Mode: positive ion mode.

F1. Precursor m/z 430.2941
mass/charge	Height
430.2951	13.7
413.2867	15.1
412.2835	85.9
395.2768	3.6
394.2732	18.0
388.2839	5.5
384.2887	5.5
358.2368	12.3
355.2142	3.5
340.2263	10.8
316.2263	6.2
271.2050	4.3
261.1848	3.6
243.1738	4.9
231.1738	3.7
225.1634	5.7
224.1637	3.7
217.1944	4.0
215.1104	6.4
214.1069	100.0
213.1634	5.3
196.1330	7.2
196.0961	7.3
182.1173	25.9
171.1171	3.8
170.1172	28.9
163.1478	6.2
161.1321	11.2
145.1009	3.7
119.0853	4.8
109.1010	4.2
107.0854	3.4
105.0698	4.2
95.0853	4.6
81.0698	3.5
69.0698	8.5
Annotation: Losses: H2O (water) to 412.2835. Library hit: CCC(C)c1c(O)c(C(=O)C2C3C(C)CC(C)CC3C=CC2C2(C)OC2C)c(O)n1C; C26H39NO4; [M+H]+. Observed at 422 s.

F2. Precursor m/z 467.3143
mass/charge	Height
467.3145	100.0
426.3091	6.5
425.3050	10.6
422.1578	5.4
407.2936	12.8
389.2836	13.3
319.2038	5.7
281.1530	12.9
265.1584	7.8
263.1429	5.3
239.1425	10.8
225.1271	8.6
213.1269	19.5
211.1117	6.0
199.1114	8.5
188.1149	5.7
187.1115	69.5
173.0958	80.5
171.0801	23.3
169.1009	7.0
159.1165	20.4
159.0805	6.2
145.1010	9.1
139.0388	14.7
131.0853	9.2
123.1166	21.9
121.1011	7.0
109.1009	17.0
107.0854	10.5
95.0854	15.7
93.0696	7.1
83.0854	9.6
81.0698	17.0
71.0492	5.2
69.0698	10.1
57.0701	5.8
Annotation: Fragments: 187.1115 C13H15O+, 173.0958 C12H13O+, 171.0801 C12H11O+. C30H43O4+; most likely C30H42O4 as [M+H]+. No structure assigned. Observed at 425 s.
Structure candidates for C30H42O4 [M+H]+, most likely first: 11% CC(=O)OC1CCC2(C)C(=CC(=O)C3=C2CCC2(C)C3C(=O)CC2C(C)C=CC(C)C(C)C)C1 (in silico); 3% CC(C1CC2(C)OC(C)(O1)OC2(C)C)C1CCC2C3C=CC4=CC(=O)C=CC4(C)C3CCC12C; 86% not listed

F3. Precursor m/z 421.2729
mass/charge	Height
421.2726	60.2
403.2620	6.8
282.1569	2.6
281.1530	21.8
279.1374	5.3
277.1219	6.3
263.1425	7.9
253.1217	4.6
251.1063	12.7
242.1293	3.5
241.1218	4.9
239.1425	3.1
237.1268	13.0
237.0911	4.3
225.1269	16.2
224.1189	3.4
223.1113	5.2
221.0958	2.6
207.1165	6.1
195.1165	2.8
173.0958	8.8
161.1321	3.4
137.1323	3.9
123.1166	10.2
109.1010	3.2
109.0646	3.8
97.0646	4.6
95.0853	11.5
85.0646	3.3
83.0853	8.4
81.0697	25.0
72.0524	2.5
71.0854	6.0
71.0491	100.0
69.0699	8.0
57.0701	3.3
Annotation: Fragments: 281.1530 C19H21O2+, 225.1269 C16H17O+, 81.0697 C6H9+, 71.0491 C4H7O+. Composition C28H37O3+; not identified further. Likely class: Steroids and steroid derivatives. Observed at 423 s.

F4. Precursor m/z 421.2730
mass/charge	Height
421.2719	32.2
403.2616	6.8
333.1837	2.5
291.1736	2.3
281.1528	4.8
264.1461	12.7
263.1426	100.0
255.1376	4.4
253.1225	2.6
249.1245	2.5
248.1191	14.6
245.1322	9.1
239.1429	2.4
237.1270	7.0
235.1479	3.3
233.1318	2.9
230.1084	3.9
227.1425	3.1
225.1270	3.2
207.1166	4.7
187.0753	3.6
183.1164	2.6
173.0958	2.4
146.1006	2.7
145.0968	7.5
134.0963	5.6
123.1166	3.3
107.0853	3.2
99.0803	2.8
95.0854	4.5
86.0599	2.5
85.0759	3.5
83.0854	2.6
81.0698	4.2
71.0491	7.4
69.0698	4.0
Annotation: Peaks explained: 403.2616 C28H35O2+, 281.1528 C19H21O2+, 263.1426 C19H19O+, 245.1322 C19H17+, 237.1270 C17H17O+, 71.0491 C4H7O+. Best ion formula, uncertain: C28H37O3+. Observed at 412 s.

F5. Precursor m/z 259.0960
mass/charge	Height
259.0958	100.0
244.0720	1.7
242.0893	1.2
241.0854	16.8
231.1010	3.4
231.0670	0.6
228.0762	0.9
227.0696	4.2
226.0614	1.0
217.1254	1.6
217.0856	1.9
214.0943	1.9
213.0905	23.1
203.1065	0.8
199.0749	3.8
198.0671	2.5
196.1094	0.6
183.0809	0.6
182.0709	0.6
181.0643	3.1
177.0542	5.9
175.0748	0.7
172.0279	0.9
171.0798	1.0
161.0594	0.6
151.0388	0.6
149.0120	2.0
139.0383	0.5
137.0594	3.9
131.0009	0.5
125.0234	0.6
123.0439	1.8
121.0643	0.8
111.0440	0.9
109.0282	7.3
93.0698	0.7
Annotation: Fragments: 241.0854 C15H13O3+, 213.0905 C14H13O2+, 177.0542 C10H9O3+, 109.0282 C6H5O2+. C15H15O4+; most likely C15H14O4 as [M+H]+. No structure assigned. Observed at 425 s.

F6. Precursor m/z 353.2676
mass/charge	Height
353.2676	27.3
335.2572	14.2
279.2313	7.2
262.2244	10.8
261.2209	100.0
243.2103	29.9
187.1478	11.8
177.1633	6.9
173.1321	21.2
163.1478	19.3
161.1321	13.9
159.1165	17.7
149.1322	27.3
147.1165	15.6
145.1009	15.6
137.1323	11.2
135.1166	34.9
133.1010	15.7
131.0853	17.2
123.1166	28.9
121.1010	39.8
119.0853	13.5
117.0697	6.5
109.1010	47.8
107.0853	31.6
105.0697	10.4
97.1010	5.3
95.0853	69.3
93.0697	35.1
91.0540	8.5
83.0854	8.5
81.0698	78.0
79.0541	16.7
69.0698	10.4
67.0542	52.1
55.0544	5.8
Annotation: [M+H]+ of MG 18:3, C21H36O4. Observed at 424 s.

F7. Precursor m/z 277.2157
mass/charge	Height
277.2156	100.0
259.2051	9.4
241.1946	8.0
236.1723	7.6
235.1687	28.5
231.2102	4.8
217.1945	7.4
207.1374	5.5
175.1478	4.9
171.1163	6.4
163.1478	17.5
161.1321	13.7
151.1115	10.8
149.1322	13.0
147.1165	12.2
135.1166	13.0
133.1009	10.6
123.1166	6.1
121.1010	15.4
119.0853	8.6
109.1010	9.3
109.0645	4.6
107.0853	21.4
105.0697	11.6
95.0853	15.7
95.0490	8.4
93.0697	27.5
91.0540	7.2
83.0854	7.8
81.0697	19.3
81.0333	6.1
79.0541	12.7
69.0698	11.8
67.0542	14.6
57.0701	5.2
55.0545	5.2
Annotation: Main product ions: 235.1687 C15H23O2+, 107.0853 C8H11+, 93.0697 C7H9+. Composition C18H29O2+; not identified further. Observed at 409 s.

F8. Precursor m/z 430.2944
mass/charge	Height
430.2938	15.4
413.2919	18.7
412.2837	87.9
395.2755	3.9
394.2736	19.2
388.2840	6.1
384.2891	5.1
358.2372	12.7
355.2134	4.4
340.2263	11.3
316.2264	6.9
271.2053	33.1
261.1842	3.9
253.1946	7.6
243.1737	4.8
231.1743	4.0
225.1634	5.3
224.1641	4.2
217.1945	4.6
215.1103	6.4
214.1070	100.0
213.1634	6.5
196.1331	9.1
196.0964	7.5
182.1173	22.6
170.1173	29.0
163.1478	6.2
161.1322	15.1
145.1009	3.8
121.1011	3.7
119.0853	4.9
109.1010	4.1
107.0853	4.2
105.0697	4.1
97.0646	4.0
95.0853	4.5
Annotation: Losses: H2O (water) to 412.2837. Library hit: CCC(C)c1c(O)c(C(=O)C2C3C(C)CC(C)CC3C=CC2C2(C)OC2C)c(O)n1C; C26H39NO4; [M+H]+. Observed at 411 s.

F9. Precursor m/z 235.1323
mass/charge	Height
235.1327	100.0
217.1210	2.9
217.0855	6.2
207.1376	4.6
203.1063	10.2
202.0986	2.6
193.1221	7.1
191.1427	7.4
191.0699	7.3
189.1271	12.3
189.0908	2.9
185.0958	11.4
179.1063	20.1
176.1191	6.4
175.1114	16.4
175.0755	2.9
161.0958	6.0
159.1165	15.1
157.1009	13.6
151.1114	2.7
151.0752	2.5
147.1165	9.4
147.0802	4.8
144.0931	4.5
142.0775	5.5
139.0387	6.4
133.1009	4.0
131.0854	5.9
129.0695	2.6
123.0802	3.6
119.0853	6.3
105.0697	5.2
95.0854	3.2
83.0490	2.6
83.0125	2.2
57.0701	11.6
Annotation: Main product ions: 189.1271 C13H17O+, 179.1063 C11H15O2+, 175.1114 C12H15O+, 159.1165 C12H15+, 157.1009 C12H13+, 57.0701 C4H9+. Composition C14H19O3+; not identified further. Likely class: Pyrans. Observed at 414 s.

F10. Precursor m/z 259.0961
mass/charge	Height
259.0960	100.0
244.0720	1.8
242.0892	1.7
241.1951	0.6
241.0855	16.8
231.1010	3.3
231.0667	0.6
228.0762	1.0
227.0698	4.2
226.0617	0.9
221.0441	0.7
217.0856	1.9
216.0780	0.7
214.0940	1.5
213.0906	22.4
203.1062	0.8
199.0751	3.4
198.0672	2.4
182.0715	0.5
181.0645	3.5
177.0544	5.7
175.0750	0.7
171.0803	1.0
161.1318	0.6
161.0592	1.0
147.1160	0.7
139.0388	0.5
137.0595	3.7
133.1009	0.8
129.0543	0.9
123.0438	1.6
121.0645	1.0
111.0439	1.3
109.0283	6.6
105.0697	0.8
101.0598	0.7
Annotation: C15H15O4+; most likely C15H14O4 as [M+H]+. No structure assigned. Observed at 414 s.

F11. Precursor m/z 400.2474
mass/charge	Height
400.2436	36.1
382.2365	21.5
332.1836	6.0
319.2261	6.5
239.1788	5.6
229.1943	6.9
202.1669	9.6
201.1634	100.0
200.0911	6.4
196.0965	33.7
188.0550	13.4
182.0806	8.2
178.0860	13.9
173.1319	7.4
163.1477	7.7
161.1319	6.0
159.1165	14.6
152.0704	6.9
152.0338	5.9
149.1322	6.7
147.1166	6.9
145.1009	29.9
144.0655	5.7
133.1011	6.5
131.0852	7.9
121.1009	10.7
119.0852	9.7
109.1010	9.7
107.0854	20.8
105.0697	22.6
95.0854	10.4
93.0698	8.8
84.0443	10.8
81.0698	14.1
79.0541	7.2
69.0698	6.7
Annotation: Assigned ions: 201.1634 C15H21+, 196.0965 C10H14NO3+, 145.1009 C11H13+, 105.0697 C8H9+. Level 3: C24H33NO4 | [M+H]+ | Altersetin or isomer | CC=CC=CC1C=CC2CC(C)CCC2C1(C)C(O)=C1C(=O)C(C(C)O)N=C1O The isomer CC=CC=CC1C=CC2CC(C)CCC2C1(C)C(=O)c1c(O)[nH]c(C(C)O)c1O fits about as well. (Organoheterocyclic compounds > Pyrrolines). Observed at 417 s.

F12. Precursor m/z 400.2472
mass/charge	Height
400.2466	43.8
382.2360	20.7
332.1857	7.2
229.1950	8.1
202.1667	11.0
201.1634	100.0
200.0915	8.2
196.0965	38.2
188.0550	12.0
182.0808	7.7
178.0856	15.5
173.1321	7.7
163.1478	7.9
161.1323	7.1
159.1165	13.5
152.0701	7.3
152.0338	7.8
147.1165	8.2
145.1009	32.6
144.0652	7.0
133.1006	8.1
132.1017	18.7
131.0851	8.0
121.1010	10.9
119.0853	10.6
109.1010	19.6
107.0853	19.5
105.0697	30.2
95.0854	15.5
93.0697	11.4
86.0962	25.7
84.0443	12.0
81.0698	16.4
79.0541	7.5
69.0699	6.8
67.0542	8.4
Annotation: Neutral losses: H2O (water) to 382.2360. Tentative: Altersetin (C24H33NO4, [M+H]+), CC=CC=CC1C=CC2CC(C)CCC2C1(C)C(O)=C1C(=O)C(C(C)O)N=C1O, or a close isomer. The spectrum does not separate it from CC=CC=CC1C=CC2CC(C)CCC2C1(C)C(=O)c1c(O)[nH]c(C(C)O)c1O. Compound class: Pyrrolines. Observed at 428 s.

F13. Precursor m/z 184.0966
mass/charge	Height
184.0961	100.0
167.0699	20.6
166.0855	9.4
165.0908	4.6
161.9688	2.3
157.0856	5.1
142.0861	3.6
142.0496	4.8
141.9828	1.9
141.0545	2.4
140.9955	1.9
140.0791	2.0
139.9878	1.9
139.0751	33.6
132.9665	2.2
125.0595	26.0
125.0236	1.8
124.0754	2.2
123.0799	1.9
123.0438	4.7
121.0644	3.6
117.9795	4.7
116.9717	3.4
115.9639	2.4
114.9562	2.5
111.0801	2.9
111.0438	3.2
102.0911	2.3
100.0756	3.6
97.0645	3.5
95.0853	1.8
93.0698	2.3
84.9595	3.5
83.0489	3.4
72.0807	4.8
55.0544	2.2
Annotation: Assigned ions: 139.0751 C8H11O2+, 125.0595 C7H9O2+. C9H14NO3+; most likely C9H13NO3 as [M+H]+. No structure assigned. Observed at 421 s.
Structure candidates for C9H13NO3 [M+H]+, most likely first: 19% 3-Aipta, CC(=O)C1=C(O)C(C(C)C)NC1=O; 81% not listed

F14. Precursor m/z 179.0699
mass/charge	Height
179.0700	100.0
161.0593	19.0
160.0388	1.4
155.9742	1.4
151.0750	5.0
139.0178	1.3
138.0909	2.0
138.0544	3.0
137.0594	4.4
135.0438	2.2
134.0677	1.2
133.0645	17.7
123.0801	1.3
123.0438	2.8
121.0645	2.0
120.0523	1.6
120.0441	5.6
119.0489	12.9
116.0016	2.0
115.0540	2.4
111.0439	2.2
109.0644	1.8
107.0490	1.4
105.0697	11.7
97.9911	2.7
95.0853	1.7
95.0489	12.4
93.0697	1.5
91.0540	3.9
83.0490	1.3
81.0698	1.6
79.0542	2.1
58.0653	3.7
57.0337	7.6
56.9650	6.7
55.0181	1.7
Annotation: Fragment formulas: 161.0593 C10H9O2+, 133.0645 C9H9O+, 119.0489 C8H7O+, 105.0697 C8H9+, 95.0489 C6H7O+, 57.0337 C3H5O+. C10H11O3+; most likely C10H10O3 as [M+H]+. No structure assigned. Observed at 420 s.

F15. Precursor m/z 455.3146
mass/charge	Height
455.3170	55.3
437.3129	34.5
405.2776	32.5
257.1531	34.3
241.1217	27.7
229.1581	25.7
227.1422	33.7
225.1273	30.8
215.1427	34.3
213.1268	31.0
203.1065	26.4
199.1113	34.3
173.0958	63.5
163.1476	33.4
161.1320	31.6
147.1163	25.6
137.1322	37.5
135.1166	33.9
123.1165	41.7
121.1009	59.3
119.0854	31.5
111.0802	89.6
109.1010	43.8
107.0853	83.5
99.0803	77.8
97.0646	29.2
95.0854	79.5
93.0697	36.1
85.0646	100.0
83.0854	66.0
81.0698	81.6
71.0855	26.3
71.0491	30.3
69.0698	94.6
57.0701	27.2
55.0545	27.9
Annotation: Composition C29H43O4+; not identified further. Observed at 419 s.

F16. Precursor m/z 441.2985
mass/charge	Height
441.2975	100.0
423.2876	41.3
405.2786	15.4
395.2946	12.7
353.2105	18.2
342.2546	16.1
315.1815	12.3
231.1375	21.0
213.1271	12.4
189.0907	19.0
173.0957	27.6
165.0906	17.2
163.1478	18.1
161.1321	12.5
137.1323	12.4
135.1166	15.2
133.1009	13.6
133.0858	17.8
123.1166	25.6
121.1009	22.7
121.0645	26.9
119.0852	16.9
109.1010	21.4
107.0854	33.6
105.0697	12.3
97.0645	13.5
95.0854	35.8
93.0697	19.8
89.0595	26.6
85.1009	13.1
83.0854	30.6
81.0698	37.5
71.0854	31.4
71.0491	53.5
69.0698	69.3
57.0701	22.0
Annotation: Fragments: 71.0491 C4H7O+, 69.0698 C5H9+. Composition C28H41O4+; not identified further. Observed at 423 s.

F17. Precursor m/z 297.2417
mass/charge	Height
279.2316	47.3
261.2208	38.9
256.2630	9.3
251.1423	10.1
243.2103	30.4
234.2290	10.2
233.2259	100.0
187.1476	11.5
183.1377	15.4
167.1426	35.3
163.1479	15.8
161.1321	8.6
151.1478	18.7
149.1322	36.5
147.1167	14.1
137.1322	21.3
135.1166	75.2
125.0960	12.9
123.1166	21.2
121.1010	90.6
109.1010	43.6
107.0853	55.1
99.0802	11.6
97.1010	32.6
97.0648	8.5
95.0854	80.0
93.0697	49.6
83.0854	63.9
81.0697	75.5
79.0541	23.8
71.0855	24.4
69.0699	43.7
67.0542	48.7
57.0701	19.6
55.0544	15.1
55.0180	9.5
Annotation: Assigned ions: 233.2259 C17H29+, 121.1010 C9H13+, 95.0854 C7H11+. Composition C18H33O3+; not identified further. Observed at 428 s.

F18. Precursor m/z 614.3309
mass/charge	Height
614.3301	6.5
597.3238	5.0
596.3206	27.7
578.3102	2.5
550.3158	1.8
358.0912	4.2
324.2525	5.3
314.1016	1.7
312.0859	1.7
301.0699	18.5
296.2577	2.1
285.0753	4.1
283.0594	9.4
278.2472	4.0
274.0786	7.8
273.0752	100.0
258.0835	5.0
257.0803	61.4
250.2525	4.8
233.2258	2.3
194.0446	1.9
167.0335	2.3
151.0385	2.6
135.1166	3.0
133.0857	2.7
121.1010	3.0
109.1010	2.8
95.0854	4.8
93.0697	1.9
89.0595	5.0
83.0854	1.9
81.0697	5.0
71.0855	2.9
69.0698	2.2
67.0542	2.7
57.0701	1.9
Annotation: Best ion formula, uncertain: C34H48NO9+. This ion alone may not settle the call. Observed at 410 s.

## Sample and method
Species: Alternaria
Instrument: Q Exactive
Study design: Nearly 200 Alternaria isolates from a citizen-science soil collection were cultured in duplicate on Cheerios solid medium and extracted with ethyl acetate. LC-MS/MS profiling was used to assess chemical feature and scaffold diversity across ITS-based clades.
Material: fungal culture extract
Extract: ethyl acetate
Method: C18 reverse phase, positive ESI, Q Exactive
Time: 3 weeks
Project: Chemical and Genetic Fungal Diversity
